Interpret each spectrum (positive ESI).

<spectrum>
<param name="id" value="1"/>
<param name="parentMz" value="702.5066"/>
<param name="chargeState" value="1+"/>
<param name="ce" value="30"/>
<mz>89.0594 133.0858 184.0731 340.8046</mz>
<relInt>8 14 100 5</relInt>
<ion>"" "" "C5H15NO4P+" ""</ion>
</spectrum>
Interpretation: Likely formula C38H72NO8P ([M+H]+, ion C38H73NO8P+). Retention 440 s.

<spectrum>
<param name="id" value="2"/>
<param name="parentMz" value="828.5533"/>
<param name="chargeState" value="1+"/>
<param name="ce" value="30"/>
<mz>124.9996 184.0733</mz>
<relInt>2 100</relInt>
<ion>"" "C5H15NO4P+"</ion>
</spectrum>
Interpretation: Likely formula C48H78NO8P ([M+H]+, ion C48H79NO8P+). Retention 441 s.

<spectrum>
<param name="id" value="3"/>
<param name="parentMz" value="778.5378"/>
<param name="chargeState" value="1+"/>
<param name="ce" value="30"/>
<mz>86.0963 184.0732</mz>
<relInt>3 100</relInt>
<ion>"" "C5H15NO4P+"</ion>
</spectrum>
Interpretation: Likely formula C44H76NO8P ([M+H]+, ion C44H77NO8P+). Class: Glycerophospholipids. Retention 441 s.

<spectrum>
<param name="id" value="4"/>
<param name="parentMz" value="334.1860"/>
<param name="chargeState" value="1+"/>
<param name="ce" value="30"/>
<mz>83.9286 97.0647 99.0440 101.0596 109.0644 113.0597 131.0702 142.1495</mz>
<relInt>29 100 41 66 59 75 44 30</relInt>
<ion>"" "C6H9O+" "C5H7O2+" "C5H9O2+" "C7H9O+" "C6H9O2+" "C6H11O3+" ""</ion>
</spectrum>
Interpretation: The ion is C15H28NO7+. Retention 441 s.

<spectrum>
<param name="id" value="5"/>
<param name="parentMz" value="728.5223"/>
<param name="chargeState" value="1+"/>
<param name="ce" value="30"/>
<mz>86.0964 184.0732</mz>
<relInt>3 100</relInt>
<ion>"" "C5H15NO4P+"</ion>
</spectrum>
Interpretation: Lipid: PC 32:3 (C40H74NO8P, [M+H]+). Retention 441 s.

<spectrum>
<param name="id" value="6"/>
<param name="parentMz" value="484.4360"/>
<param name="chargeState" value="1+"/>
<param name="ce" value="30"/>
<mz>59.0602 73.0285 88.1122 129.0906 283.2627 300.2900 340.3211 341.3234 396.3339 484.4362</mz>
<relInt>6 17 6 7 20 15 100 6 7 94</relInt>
<ion>"" "C3H5O2+" "C5H14N+" "C7H13O2+" "C18H35O2+" "C18H38NO2+ (C11H20O2 lost)" "C21H42NO2+ (C8H16O2 lost)" "" "" "C29H58NO4+ (precursor)"</ion>
</spectrum>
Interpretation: The ion is C29H58NO4+. Retention 442 s.

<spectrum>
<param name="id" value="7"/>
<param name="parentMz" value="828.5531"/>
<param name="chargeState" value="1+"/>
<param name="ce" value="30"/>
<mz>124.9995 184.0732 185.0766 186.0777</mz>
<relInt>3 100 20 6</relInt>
<ion>"" "C5H15NO4P+" "" ""</ion>
</spectrum>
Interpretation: Level 3: PC 40:9 | C48H78NO8P | [M+H]+. Retention 442 s.

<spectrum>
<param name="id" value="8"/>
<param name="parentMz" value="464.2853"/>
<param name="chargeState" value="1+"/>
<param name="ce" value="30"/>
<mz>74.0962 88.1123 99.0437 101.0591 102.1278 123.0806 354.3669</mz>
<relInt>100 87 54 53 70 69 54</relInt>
<ion>"C4H12N+" "C5H14N+" "C5H7O2+" "C5H9O2+" "C6H16N+" "C8H11O+" ""</ion>
</spectrum>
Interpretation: Best ion formula, uncertain: C22H42NO9+. Another ion of the same compound would help confirm this. Retention 442 s.

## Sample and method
Source: Caenorhabditis elegans
Mass spectrometer: Thermo Orbitrap ID-X Tribrid
This injection: time: day 1 adult; medium: NGM plates with OP50, 51 mM NaCl; material: whole worms (day 1 adults); genotype: osm-8(dr170) mutant; method: positive mode lipidomics, C18; sample source: C.Elegans tissue
Data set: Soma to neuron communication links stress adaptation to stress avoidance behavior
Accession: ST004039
